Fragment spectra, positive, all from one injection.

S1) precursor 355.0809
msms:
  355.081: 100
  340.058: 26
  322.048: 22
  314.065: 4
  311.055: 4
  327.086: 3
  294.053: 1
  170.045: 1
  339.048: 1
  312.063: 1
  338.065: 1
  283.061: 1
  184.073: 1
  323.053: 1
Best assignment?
Likely formula C19H14O7 ([M+H]+, ion C19H15O7+). RT 6.8 min.
Peaks:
311.055 C17H11O6+ loss of C2H4O
322.048 C18H10O6+•
327.086 C18H15O6+ loss of CO
340.058 C18H12O7+•
355.081 C19H15O7+ (precursor)
Chance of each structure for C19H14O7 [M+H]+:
0.16 COc1c2c(c3oc4cccc(O)c4c(=O)c3c1OC)C1C=COC1O2
0.07 COc1ccc(O)c2c(=O)c3c(OC)c4c(cc3oc12)C1C=COC1O4
0.06 COc1cccc2oc3c4c(c(O)c(OC)c3c(=O)c12)OC1OC=CC41 (in silico)
0.04 COc1c(O)ccc2oc3c4c(cc(OC)c3c(=O)c12)OC1OC=CC41 (in silico)
0.67 none of these

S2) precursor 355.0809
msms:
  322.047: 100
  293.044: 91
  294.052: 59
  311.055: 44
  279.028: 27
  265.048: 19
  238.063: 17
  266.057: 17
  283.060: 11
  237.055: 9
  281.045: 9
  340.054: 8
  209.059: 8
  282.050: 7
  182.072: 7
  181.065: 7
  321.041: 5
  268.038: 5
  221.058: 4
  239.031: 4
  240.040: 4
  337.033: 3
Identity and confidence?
Likely formula C19H14O7 ([M+H]+, ion C19H15O7+). RT 6.7 min.
Peaks:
181.065 C13H9O+ loss of C6H6O6
209.059 C14H9O2+ loss of C5H6O5
238.063 C15H10O3+•
265.048 C16H9O4+ loss of C3H6O3
266.057 C16H10O4+•
281.045 C16H9O5+ loss of C3H6O2
283.060 C16H11O5+ loss of C3H4O2
293.044 C17H9O5+ loss of C2H6O2
294.052 C17H10O5+•
311.055 C17H11O6+ loss of C2H4O
322.047 C18H10O6+•

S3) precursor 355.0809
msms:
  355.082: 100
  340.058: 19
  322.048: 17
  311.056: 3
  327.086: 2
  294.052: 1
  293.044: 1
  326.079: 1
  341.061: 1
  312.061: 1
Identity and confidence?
Likely formula C19H14O7 ([M+H]+, ion C19H15O7+). RT 6.7 min.
Peaks:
293.044 C17H9O5+ loss of C2H6O2
311.056 C17H11O6+ loss of C2H4O
322.048 C18H10O6+•
327.086 C18H15O6+ loss of CO
340.058 C18H12O7+•
355.082 C19H15O7+ (precursor)
Chance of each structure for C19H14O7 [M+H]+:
0.16 COc1c2c(c3oc4cccc(O)c4c(=O)c3c1OC)C1C=COC1O2
0.07 COc1ccc(O)c2c(=O)c3c(OC)c4c(cc3oc12)C1C=COC1O4
0.06 COc1cccc2oc3c4c(c(O)c(OC)c3c(=O)c12)OC1OC=CC41 (in silico)
0.04 COc1c(O)ccc2oc3c4c(cc(OC)c3c(=O)c12)OC1OC=CC41 (in silico)
0.67 none of these

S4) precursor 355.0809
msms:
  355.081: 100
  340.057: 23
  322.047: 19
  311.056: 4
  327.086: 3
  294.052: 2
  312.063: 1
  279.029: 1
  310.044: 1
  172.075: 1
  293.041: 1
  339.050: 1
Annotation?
Likely formula C19H14O7 ([M+H]+, ion C19H15O7+). RT 6.7 min.
Peaks:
311.056 C17H11O6+ loss of C2H4O
322.047 C18H10O6+•
327.086 C18H15O6+ loss of CO
340.057 C18H12O7+•
355.081 C19H15O7+ (precursor)
Chance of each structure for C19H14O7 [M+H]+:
0.16 COc1c2c(c3oc4cccc(O)c4c(=O)c3c1OC)C1C=COC1O2
0.07 COc1ccc(O)c2c(=O)c3c(OC)c4c(cc3oc12)C1C=COC1O4
0.06 COc1cccc2oc3c4c(c(O)c(OC)c3c(=O)c12)OC1OC=CC41 (in silico)
0.04 COc1c(O)ccc2oc3c4c(cc(OC)c3c(=O)c12)OC1OC=CC41 (in silico)
0.67 none of these

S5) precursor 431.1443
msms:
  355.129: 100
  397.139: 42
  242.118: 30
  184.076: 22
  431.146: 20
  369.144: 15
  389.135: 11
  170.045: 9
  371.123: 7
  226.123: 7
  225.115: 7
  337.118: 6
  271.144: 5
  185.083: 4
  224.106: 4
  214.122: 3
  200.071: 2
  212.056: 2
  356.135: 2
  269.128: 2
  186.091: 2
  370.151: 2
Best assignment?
Likely formula C21H22N2O8 ([M+H]+, ion C21H23N2O8+). RT 6.8 min.
Peaks:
170.045 C7H8NO4+
184.076 C12H10NO+
224.106 C15H14NO+
226.123 C15H16NO+
242.118 C15H16NO2+ loss of C6H7NO6
271.144 C16H19N2O2+ loss of C5H4O6
337.118 C19H17N2O4+ loss of C2H6O4
355.129 C19H19N2O5+ loss of C2H4O3
369.144 C20H21N2O5+ loss of CH2O3
371.123 C19H19N2O6+ loss of C2H4O2
389.135 C19H21N2O7+ loss of C2H2O
431.146 C21H23N2O8+ (precursor)

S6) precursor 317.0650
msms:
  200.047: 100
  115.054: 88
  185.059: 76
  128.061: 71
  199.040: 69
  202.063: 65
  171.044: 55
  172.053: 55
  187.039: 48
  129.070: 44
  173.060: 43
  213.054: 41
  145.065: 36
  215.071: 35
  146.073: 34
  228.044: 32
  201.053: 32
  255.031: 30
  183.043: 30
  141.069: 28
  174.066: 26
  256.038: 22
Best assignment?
Ion formula C16H13O7+; adduct and structure open. RT 6.6 min.
Peaks:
115.054 C9H7+
128.061 C10H8+•
129.070 C10H9+ loss of C6H4O7
141.069 C11H9+ loss of C5H4O7
145.065 C10H9O+ loss of C6H4O6
171.044 C11H7O2+ loss of C5H6O5
173.060 C11H9O2+ loss of C5H4O5
174.066 C11H10O2+•
183.043 C12H7O2+ loss of C4H6O5
185.059 C12H9O2+ loss of C4H4O5
187.039 C11H7O3+ loss of C5H6O4
200.047 C12H8O3+•
213.054 C13H9O3+ loss of C3H4O4

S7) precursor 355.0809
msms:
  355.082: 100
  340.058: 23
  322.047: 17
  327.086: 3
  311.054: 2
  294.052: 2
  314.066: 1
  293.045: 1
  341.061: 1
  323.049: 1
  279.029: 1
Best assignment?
Likely formula C19H14O7 ([M+H]+, ion C19H15O7+). RT 6.7 min.
Peaks:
293.045 C17H9O5+ loss of C2H6O2
311.054 C17H11O6+ loss of C2H4O
322.047 C18H10O6+•
327.086 C18H15O6+ loss of CO
340.058 C18H12O7+•
355.082 C19H15O7+ (precursor)
Chance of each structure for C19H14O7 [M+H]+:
0.16 COc1c2c(c3oc4cccc(O)c4c(=O)c3c1OC)C1C=COC1O2
0.07 COc1ccc(O)c2c(=O)c3c(OC)c4c(cc3oc12)C1C=COC1O4
0.06 COc1cccc2oc3c4c(c(O)c(OC)c3c(=O)c12)OC1OC=CC41 (in silico)
0.04 COc1c(O)ccc2oc3c4c(cc(OC)c3c(=O)c12)OC1OC=CC41 (in silico)
0.67 none of these

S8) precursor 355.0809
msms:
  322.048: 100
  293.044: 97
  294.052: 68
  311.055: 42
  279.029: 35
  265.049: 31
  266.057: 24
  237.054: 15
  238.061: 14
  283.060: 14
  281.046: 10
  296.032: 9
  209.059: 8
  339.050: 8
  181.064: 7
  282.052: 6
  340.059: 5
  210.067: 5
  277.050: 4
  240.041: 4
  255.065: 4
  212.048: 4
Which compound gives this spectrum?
Likely formula C19H14O7 ([M+H]+, ion C19H15O7+). RT 6.7 min.
Peaks:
181.064 C13H9O+ loss of C6H6O6
209.059 C14H9O2+ loss of C5H6O5
237.054 C15H9O3+ loss of C4H6O4
238.061 C15H10O3+•
265.049 C16H9O4+ loss of C3H6O3
266.057 C16H10O4+•
277.050 C17H9O4+ loss of C2H6O3
283.060 C16H11O5+ loss of C3H4O2
293.044 C17H9O5+ loss of C2H6O2
294.052 C17H10O5+•
311.055 C17H11O6+ loss of C2H4O
322.048 C18H10O6+•
339.050 C18H11O7+ loss of CH4

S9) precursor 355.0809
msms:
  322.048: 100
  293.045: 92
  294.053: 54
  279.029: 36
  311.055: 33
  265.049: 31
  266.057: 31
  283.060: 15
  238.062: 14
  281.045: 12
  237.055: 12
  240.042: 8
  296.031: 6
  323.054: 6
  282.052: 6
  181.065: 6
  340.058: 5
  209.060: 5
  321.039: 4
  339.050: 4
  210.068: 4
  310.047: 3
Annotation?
Likely formula C19H14O7 ([M+H]+, ion C19H15O7+). RT 6.7 min.
Peaks:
181.065 C13H9O+ loss of C6H6O6
209.060 C14H9O2+ loss of C5H6O5
237.055 C15H9O3+ loss of C4H6O4
238.062 C15H10O3+•
265.049 C16H9O4+ loss of C3H6O3
266.057 C16H10O4+•
281.045 C16H9O5+ loss of C3H6O2
283.060 C16H11O5+ loss of C3H4O2
293.045 C17H9O5+ loss of C2H6O2
294.053 C17H10O5+•
311.055 C17H11O6+ loss of C2H4O
322.048 C18H10O6+•
323.054 C18H11O6+ loss of CH4O

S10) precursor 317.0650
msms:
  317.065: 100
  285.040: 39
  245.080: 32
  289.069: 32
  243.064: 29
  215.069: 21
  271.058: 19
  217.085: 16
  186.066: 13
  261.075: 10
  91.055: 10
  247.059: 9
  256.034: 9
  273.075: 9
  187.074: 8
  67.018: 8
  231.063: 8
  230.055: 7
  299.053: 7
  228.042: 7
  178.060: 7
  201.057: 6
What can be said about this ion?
Ion formula C16H13O7+; adduct and structure open. RT 6.6 min.
Peaks:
67.018 C4H3O+
91.055 C7H7+
186.066 C12H10O2+•
187.074 C12H11O2+ loss of C4H2O5
215.069 C13H11O3+ loss of C3H2O4
217.085 C13H13O3+ loss of C3O4
228.042 C13H8O4+•
243.064 C14H11O4+ loss of C2H2O3
245.080 C14H13O4+ loss of C2O3
247.059 C13H11O5+ loss of C3H2O2
261.075 C14H13O5+ loss of C2O2
271.058 C15H11O5+ loss of CH2O2
273.075 C15H13O5+ loss of CO2
285.040 C15H9O6+ loss of CH4O
289.069 C15H13O6+ loss of CO
299.053 C16H11O6+ loss of H2O
317.065 C16H13O7+ (precursor)

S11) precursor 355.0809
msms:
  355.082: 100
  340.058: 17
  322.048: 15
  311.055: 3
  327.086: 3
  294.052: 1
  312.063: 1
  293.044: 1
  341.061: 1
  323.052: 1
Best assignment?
Likely formula C19H14O7 ([M+H]+, ion C19H15O7+). RT 6.7 min.
Peaks:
293.044 C17H9O5+ loss of C2H6O2
311.055 C17H11O6+ loss of C2H4O
322.048 C18H10O6+•
327.086 C18H15O6+ loss of CO
340.058 C18H12O7+•
355.082 C19H15O7+ (precursor)
Chance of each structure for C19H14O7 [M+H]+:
0.16 COc1c2c(c3oc4cccc(O)c4c(=O)c3c1OC)C1C=COC1O2
0.07 COc1ccc(O)c2c(=O)c3c(OC)c4c(cc3oc12)C1C=COC1O4
0.06 COc1cccc2oc3c4c(c(O)c(OC)c3c(=O)c12)OC1OC=CC41 (in silico)
0.04 COc1c(O)ccc2oc3c4c(cc(OC)c3c(=O)c12)OC1OC=CC41 (in silico)
0.67 none of these

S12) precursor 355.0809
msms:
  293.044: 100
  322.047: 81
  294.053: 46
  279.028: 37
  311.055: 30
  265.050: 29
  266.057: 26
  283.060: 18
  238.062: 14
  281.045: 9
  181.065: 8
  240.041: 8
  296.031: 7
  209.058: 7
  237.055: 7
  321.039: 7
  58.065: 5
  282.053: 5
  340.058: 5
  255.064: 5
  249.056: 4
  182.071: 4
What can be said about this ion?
Likely formula C19H14O7 ([M+H]+, ion C19H15O7+). RT 6.8 min.
Peaks:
181.065 C13H9O+ loss of C6H6O6
209.058 C14H9O2+ loss of C5H6O5
237.055 C15H9O3+ loss of C4H6O4
238.062 C15H10O3+•
255.064 C15H11O4+ loss of C4H4O3
265.050 C16H9O4+ loss of C3H6O3
266.057 C16H10O4+•
281.045 C16H9O5+ loss of C3H6O2
283.060 C16H11O5+ loss of C3H4O2
293.044 C17H9O5+ loss of C2H6O2
294.053 C17H10O5+•
311.055 C17H11O6+ loss of C2H4O
322.047 C18H10O6+•

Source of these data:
Source: Aspergillus section Flavi
Instrument: Agilent Quadrupole Time-of-Flight LC/MS
Study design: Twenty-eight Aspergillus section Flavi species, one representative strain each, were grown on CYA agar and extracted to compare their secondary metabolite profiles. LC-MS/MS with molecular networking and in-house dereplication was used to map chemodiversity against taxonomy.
Sample metadata: extract: isopropanol:ethyl acetate (1:3) with 1% formic acid; time: 7 days; material: agar culture plugs; medium: Czapek yeast agar (CYA)
Title: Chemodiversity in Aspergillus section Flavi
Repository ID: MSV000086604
